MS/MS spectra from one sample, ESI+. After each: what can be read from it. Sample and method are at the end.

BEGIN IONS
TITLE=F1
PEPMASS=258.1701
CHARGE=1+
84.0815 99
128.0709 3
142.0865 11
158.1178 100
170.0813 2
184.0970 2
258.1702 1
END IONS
Composition C13H24NO4+; not identified further. (p = 1.00). Eluted at 5.2 min.

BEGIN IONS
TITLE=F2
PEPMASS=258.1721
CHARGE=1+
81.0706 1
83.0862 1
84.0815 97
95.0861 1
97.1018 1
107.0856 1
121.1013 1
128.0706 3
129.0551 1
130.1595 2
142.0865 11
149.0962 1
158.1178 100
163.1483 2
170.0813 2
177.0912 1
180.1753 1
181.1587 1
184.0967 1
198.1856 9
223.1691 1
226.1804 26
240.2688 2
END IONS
Unassigned. Eluted at 5.3 min.

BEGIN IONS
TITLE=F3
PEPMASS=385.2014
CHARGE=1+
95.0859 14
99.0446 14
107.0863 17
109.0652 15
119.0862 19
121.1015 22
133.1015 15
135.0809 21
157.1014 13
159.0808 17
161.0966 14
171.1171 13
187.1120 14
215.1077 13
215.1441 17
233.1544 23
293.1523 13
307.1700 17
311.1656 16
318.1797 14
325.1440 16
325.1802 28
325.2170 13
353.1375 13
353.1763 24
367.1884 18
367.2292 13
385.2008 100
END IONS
Main product ions: 353.1763 C22H25O4+, 325.1802 C21H25O3+. Composition C23H29O5+; not identified further. (p = 0.96). Eluted at 5.3 min.

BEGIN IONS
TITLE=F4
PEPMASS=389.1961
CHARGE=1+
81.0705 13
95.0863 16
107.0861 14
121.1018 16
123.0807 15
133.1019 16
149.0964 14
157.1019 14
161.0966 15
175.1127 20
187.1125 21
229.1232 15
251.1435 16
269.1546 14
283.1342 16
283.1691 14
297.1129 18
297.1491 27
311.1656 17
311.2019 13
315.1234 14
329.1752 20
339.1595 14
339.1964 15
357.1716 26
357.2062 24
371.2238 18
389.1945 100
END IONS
Unassigned. Eluted at 5.3 min.

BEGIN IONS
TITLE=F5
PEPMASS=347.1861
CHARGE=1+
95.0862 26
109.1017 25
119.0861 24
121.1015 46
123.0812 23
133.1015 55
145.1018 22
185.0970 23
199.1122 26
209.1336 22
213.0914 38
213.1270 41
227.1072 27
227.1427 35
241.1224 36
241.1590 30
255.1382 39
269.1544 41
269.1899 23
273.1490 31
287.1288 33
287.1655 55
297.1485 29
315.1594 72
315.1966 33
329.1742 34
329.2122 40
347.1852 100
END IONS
Composition C20H27O5+; not identified further. (p = 1.00). Eluted at 5.3 min.

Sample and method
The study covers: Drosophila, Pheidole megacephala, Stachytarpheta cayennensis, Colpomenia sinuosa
Acquired on: Q Exactive
Sample metadata: material: seawater dissolved organic matter; method: C18 reverse phase, positive mode, Q Exactive; extract: methanol (100%); latitude and longitude as deposited: 21.63 N, 158.05 W
Project: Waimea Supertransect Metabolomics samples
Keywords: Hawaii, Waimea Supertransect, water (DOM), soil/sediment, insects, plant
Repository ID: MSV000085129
